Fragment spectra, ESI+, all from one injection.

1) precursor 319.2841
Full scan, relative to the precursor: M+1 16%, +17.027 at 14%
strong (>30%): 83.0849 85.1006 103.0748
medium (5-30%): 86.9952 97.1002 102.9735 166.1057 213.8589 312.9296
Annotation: C18H39O4+; most likely C18H38O4 as [M+H]+. No structure assigned. Likely class: Organooxygen compounds. Elutes at 490 s. CE 27.
Possible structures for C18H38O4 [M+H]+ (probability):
  1-[2-[2-(2-methoxyethoxy)ethoxy]ethoxy]undecane, CCCCCCCCCCCOCCOCCOCCOC, p=0.11
  not listed, p=0.89
Annotated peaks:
  83.0849 C6H11+
  85.1006 C6H13+
  97.1002 C7H13+
  103.0748 C5H11O2+

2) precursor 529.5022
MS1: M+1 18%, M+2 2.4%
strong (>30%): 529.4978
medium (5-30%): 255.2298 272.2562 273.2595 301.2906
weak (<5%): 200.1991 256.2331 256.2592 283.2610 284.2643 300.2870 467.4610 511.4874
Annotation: Unassigned. Elutes at 495 s. CE 27.

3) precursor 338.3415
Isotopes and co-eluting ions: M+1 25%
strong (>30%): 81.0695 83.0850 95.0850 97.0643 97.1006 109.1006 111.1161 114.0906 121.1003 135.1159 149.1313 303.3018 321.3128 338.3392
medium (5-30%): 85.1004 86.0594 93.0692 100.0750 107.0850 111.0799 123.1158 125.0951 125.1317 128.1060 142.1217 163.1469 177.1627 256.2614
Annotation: Composition C22H44NO+; not identified further. Elutes at 501 s. CE 27.
Annotated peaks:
  81.0695 C6H9+
  83.0850 C6H11+
  85.1004 C6H13+
  86.0594 C4H8NO+
  93.0692 C7H9+
  95.0850 C7H11+
  97.0643 C6H9O+
  97.1006 C7H13+
  100.0750 C5H10NO+
  107.0850 C8H11+
  109.1006 C8H13+
  111.0799 C7H11O+
  111.1161 C8H15+
  114.0906 C6H12NO+
  121.1003 C9H13+
  123.1158 C9H15+
  125.0951 C8H13O+
  125.1317 C9H17+
  128.1060 C7H14NO+
  135.1159 C10H15+
  142.1217 C8H16NO+
  149.1313 C11H17+
  163.1469 C12H19+
  177.1627 C13H21+
  256.2614 C16H34NO+ (loss of C6H10)
  303.3018 C22H39+ (loss of H2O + NH3)
  321.3128 C22H41O+ (loss of NH3)
  338.3392 C22H44NO+ precursor

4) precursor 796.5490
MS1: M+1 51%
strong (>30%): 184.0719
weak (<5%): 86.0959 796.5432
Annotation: C44H79NO9P+; most likely C44H78NO9P as [M+H]+. No structure assigned. Likely class: Glycerophospholipids. Elutes at 493 s. CE 27.
Annotated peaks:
  184.0719 C5H15NO4P+
  796.5432 C44H79NO9P+ precursor

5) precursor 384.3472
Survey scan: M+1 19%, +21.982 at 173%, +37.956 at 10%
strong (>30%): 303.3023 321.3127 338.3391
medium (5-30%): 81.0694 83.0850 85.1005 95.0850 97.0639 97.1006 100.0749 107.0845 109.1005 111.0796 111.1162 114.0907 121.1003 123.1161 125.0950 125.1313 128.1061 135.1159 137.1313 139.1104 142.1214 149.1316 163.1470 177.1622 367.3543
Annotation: C23H46NO3+; most likely C23H45NO3 as [M+H]+. No structure assigned. Elutes at 496 s. CE 27.
Possible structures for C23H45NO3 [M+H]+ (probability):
  23-amino-23-oxotricosanoic acid, NC(=O)CCCCCCCCCCCCCCCCCCCCCC(=O)O, p=0.13
  not listed, p=0.87
Annotated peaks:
  81.0694 C6H9+
  83.0850 C6H11+
  85.1005 C6H13+
  95.0850 C7H11+
  97.0639 C6H9O+
  97.1006 C7H13+
  100.0749 C5H10NO+
  107.0845 C8H11+
  109.1005 C8H13+
  111.0796 C7H11O+
  111.1162 C8H15+
  114.0907 C6H12NO+
  121.1003 C9H13+
  123.1161 C9H15+
  125.0950 C8H13O+
  125.1313 C9H17+
  128.1061 C7H14NO+
  135.1159 C10H15+
  137.1313 C10H17+
  139.1104 C9H15O+
  142.1214 C8H16NO+
  149.1316 C11H17+
  163.1470 C12H19+
  177.1622 C13H21+
  303.3023 C22H39+ (loss of CH7NO3)
  321.3127 C22H41O+ (loss of CH5NO2)
  338.3391 C22H44NO+ (loss of CH2O2)

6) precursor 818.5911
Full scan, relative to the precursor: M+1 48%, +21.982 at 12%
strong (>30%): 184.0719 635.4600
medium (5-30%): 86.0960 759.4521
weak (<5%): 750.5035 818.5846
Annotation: [M+H]+ of PC 36:2;O2, C44H84NO10P. Elutes at 488 s. CE 27.
Annotated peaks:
  86.0960 C5H12N+
  184.0719 C5H15NO4P+
  635.4600 C34H68O8P+
  818.5846 C44H85NO10P+ precursor

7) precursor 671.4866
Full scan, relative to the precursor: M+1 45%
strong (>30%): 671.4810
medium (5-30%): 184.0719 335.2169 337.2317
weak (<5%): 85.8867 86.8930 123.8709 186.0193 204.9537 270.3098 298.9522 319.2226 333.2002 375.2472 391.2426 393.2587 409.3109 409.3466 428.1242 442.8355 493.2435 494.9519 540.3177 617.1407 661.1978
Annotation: Not annotated. Elutes at 487 s. CE 27.

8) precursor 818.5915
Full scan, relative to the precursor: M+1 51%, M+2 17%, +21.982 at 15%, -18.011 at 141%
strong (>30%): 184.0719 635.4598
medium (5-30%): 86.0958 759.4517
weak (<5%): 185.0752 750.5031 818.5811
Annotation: [M+H]+ of PC 36:2;O2, C44H84NO10P. Elutes at 496 s. CE 27.
Annotated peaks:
  86.0958 C5H12N+
  184.0719 C5H15NO4P+
  635.4598 C34H68O8P+
  818.5811 C44H85NO10P+ precursor

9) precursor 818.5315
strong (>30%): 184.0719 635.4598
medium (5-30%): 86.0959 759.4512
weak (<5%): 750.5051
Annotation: Composition C44H78NNaO9P+; not identified further. This ion alone may not settle the call. Elutes at 492 s. CE 27.
Annotated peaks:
  86.0959 C5H12N+
  759.4512 C41H69NaO9P+ (loss of C3H9N)

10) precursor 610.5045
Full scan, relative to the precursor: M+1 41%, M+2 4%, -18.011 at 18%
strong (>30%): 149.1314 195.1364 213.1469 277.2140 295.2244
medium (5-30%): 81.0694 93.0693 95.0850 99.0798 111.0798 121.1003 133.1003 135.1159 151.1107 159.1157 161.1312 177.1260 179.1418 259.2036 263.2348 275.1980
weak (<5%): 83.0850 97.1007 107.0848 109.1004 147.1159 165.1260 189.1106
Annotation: C36H68NO6+; most likely C36H64O6 as [M+NH4]+. No structure assigned. Elutes at 499 s. CE 27.
Annotated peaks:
  81.0694 C6H9+
  93.0693 C7H9+
  95.0850 C7H11+
  97.1007 C7H13+
  99.0798 C6H11O+
  111.0798 C7H11O+
  121.1003 C9H13+
  133.1003 C10H13+
  135.1159 C10H15+
  149.1314 C11H17+
  151.1107 C10H15O+
  159.1157 C12H15+
  161.1312 C12H17+
  165.1260 C11H17O+
  177.1260 C12H17O+
  179.1418 C12H19O+
  195.1364 C12H19O2+
  213.1469 C12H21O3+
  259.2036 C18H27O+
  263.2348 C18H31O+
  275.1980 C18H27O2+
  277.2140 C18H29O2+
  295.2244 C18H31O3+

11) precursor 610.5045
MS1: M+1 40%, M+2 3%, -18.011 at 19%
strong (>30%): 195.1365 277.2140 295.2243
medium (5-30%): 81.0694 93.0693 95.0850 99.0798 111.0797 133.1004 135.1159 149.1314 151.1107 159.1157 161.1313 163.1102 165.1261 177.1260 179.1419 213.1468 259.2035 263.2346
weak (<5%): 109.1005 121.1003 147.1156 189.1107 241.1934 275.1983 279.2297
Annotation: C36H68NO6+; most likely C36H64O6 as [M+NH4]+. No structure assigned. Elutes at 492 s. CE 27.
Annotated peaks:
  81.0694 C6H9+
  93.0693 C7H9+
  95.0850 C7H11+
  99.0798 C6H11O+
  111.0797 C7H11O+
  121.1003 C9H13+
  133.1004 C10H13+
  135.1159 C10H15+
  149.1314 C11H17+
  151.1107 C10H15O+
  159.1157 C12H15+
  161.1313 C12H17+
  163.1102 C11H15O+
  165.1261 C11H17O+
  177.1260 C12H17O+
  179.1419 C12H19O+
  189.1107 C9H17O4+
  195.1365 C12H19O2+
  213.1468 C12H21O3+
  259.2035 C18H27O+
  263.2346 C18H31O+
  277.2140 C18H29O2+
  279.2297 C18H31O2+
  295.2243 C18H31O3+

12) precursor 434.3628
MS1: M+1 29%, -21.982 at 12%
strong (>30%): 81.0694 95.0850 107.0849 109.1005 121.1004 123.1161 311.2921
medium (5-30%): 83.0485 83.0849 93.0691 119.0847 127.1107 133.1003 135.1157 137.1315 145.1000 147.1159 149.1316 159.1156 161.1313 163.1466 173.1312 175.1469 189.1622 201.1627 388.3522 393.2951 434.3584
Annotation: C27H48NO3+; most likely C27H44O3 as [M+NH4]+. No structure assigned. Elutes at 489 s. CE 27.
Possible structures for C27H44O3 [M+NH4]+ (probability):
  Secalciferol, C=C1CCC(O)CC1=CC=C1CCCC2(C)C1CCC2C(C)CCC(O)C(C)(C)O, p=0.11
  not listed, p=0.89
Annotated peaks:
  81.0694 C6H9+
  83.0485 C5H7O+
  83.0849 C6H11+
  93.0691 C7H9+
  95.0850 C7H11+
  107.0849 C8H11+
  109.1005 C8H13+
  119.0847 C9H11+
  121.1004 C9H13+
  123.1161 C9H15+
  127.1107 C8H15O+
  133.1003 C10H13+
  135.1157 C10H15+
  137.1315 C10H17+
  145.1000 C11H13+
  147.1159 C11H15+
  149.1316 C11H17+
  159.1156 C12H15+
  161.1313 C12H17+
  163.1466 C12H19+
  173.1312 C13H17+
  175.1469 C13H19+
  189.1622 C14H21+
  201.1627 C15H21+
  311.2921 C20H39O2+
  434.3584 C27H48NO3+ precursor

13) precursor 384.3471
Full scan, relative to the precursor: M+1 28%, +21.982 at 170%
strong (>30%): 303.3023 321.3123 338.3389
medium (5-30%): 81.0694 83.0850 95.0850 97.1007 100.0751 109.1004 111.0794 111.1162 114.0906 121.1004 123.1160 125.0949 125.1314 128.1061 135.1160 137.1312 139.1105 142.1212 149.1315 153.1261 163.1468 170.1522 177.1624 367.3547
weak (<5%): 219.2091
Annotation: C23H46NO3+; most likely C23H45NO3 as [M+H]+. No structure assigned. Elutes at 488 s. CE 27.
Possible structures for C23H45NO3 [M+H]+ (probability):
  23-amino-23-oxotricosanoic acid, NC(=O)CCCCCCCCCCCCCCCCCCCCCC(=O)O, p=0.13
  not listed, p=0.87
Annotated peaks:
  81.0694 C6H9+
  83.0850 C6H11+
  95.0850 C7H11+
  97.1007 C7H13+
  100.0751 C5H10NO+
  109.1004 C8H13+
  111.0794 C7H11O+
  111.1162 C8H15+
  114.0906 C6H12NO+
  121.1004 C9H13+
  123.1160 C9H15+
  125.0949 C8H13O+
  125.1314 C9H17+
  128.1061 C7H14NO+
  135.1160 C10H15+
  137.1312 C10H17+
  139.1105 C9H15O+
  142.1212 C8H16NO+
  149.1315 C11H17+
  153.1261 C10H17O+
  163.1468 C12H19+
  170.1522 C10H20NO+
  177.1624 C13H21+
  303.3023 C22H39+ (loss of CH7NO3)
  321.3123 C22H41O+ (loss of CH5NO2)
  338.3389 C22H44NO+ (loss of CH2O2)

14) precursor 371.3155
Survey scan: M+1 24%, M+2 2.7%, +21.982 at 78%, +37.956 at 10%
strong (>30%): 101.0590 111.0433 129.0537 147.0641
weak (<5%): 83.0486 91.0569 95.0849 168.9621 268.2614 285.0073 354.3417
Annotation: Putatively Di(2-ethylhexyl) adipate (C22H42O4, [M+H]+): CCCCC(CC)COC(=O)CCCCC(=O)OCC(CC)CCCC. Elutes at 498 s. CE 27.
Annotated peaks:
  83.0486 C5H7O+
  101.0590 C5H9O2+
  111.0433 C6H7O2+
  129.0537 C6H9O3+
  147.0641 C6H11O4+

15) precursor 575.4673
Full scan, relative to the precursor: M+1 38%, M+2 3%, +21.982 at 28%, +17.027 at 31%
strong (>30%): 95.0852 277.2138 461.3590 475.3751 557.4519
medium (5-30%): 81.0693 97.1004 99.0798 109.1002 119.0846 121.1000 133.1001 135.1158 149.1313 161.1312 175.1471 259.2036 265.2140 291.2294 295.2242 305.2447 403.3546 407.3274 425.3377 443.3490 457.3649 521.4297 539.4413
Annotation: Tentative composition C36H63O5+. Elutes at 492 s. CE 27.
Annotated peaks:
  81.0693 C6H9+
  95.0852 C7H11+
  97.1004 C7H13+
  99.0798 C6H11O+
  109.1002 C8H13+
  119.0846 C9H11+
  121.1000 C9H13+
  133.1001 C10H13+
  135.1158 C10H15+
  149.1313 C11H17+
  161.1312 C12H17+
  175.1471 C13H19+
  259.2036 C18H27O+
  265.2140 C17H29O2+
  277.2138 C18H29O2+
  291.2294 C19H31O2+
  295.2242 C18H31O3+
  305.2447 C20H33O2+
  403.3546 C27H47O2+
  443.3490 C29H47O3+
  457.3649 C30H49O3+
  461.3590 C29H49O4+
  475.3751 C30H51O4+
  539.4413 C36H59O3+ (loss of 2 H2O)
  557.4519 C36H61O4+ (loss of H2O)

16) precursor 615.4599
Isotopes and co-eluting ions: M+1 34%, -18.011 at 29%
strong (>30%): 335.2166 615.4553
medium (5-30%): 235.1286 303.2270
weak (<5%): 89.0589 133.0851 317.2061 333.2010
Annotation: C36H64NaO6+; most likely C36H64O6 as [M+Na]+. No structure assigned. Elutes at 497 s. CE 27.
Annotated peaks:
  235.1286 C12H20NaO3+
  303.2270 C18H32NaO2+
  335.2166 C18H32NaO4+
  615.4553 C36H64NaO6+ precursor

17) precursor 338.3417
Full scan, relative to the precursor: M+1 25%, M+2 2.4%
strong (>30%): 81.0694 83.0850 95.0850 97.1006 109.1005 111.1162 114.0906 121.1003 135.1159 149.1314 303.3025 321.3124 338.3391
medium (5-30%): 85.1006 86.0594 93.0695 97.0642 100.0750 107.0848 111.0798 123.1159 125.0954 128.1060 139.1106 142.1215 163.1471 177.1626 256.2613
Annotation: Composition C22H44NO+; not identified further. May be an in-source fragment. Elutes at 494 s. CE 27.
Annotated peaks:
  81.0694 C6H9+
  83.0850 C6H11+
  85.1006 C6H13+
  86.0594 C4H8NO+
  93.0695 C7H9+
  95.0850 C7H11+
  97.0642 C6H9O+
  97.1006 C7H13+
  100.0750 C5H10NO+
  107.0848 C8H11+
  109.1005 C8H13+
  111.0798 C7H11O+
  111.1162 C8H15+
  114.0906 C6H12NO+
  121.1003 C9H13+
  123.1159 C9H15+
  125.0954 C8H13O+
  128.1060 C7H14NO+
  135.1159 C10H15+
  139.1106 C9H15O+
  142.1215 C8H16NO+
  149.1314 C11H17+
  163.1471 C12H19+
  177.1626 C13H21+
  256.2613 C16H34NO+ (loss of C6H10)
  303.3025 C22H39+ (loss of H2O + NH3)
  321.3124 C22H41O+ (loss of NH3)
  338.3391 C22H44NO+ precursor

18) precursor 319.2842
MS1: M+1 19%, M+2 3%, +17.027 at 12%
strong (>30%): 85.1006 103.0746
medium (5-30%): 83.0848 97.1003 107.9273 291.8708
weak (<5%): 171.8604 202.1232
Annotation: C18H39O4+; most likely C18H38O4 as [M+H]+. No structure assigned. Likely class: Organooxygen compounds. Elutes at 498 s. CE 27.
Possible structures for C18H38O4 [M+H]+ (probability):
  1-[2-[2-(2-methoxyethoxy)ethoxy]ethoxy]undecane, CCCCCCCCCCCOCCOCCOCCOC, p=0.11
  not listed, p=0.89
Annotated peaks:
  83.0848 C6H11+
  85.1006 C6H13+
  97.1003 C7H13+
  103.0746 C5H11O2+

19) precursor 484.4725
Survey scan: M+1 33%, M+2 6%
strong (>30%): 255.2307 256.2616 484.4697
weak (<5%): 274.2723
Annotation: Composition C30H62NO3+; not identified further. Elutes at 500 s. CE 27.
Annotated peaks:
  255.2307 C16H31O2+
  256.2616 C16H34NO+
  274.2723 C16H36NO2+
  484.4697 C30H62NO3+ precursor

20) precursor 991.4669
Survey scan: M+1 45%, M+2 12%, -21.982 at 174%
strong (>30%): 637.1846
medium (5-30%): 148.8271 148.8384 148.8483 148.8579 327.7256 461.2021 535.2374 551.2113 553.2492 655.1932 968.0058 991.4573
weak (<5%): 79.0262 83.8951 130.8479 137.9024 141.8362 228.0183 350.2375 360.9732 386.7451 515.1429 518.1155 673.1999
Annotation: No confident match or formula. Elutes at 499 s. CE 27.

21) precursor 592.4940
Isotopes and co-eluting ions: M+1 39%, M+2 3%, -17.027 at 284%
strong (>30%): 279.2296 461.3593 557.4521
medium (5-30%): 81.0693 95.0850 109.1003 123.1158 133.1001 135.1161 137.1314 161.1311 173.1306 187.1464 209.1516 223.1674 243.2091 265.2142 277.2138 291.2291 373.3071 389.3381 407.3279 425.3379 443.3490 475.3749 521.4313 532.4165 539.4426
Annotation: C36H66NO5+; most likely C36H62O5 as [M+NH4]+. No structure assigned. Elutes at 487 s. CE 27.
Possible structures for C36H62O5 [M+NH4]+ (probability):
  O=C(O)CCCCCCCC=CCC=CCCCCCOCCCCCC=CCC=CCCCCCCCC(=O)O (in silico), p=0.05
  CCC=CCC=CCC(O)CCCCCCCCC(=O)OC(CC=CCC=CCC)CCCCCCCCC(=O)O, p=0.05
  not listed, p=0.90
Annotated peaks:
  81.0693 C6H9+
  95.0850 C7H11+
  109.1003 C8H13+
  123.1158 C9H15+
  133.1001 C10H13+
  135.1161 C10H15+
  137.1314 C10H17+
  161.1311 C12H17+
  173.1306 C13H17+
  187.1464 C14H19+
  209.1516 C13H21O2+
  223.1674 C14H23O2+
  243.2091 C18H27+
  265.2142 C17H29O2+
  277.2138 C18H29O2+
  279.2296 C18H31O2+
  291.2291 C19H31O2+
  373.3071 C25H41O2+
  389.3381 C26H45O2+
  461.3593 C29H49O4+
  475.3749 C30H51O4+
  521.4313 C36H57O2+ (loss of H9NO3)
  539.4426 C36H59O3+ (loss of 2 H2O + NH3)
  557.4521 C36H61O4+ (loss of H2O + NH3)

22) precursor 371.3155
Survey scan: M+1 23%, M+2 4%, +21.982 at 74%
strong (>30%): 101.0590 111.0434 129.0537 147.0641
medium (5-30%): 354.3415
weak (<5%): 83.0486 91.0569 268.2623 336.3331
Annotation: Formula C22H42O4, ion [M+H]+. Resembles Di(2-ethylhexyl) adipate (CCCCC(CC)COC(=O)CCCCC(=O)OCC(CC)CCCC) but not peak for peak; possibly an isomer. Elutes at 490 s. CE 27.
Annotated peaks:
  83.0486 C5H7O+
  101.0590 C5H9O2+
  111.0434 C6H7O2+
  129.0537 C6H9O3+
  147.0641 C6H11O4+

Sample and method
Organism or sample type: Helicoverpa armigera
Instrument: Thermo Fusion Tribrid Orbitrap
Treatment: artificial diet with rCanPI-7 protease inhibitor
Method: positive mode
Time: late response (48 h)
Medium: artificial diet
Material: whole larvae
Sample metadata: sample source: Late
Study: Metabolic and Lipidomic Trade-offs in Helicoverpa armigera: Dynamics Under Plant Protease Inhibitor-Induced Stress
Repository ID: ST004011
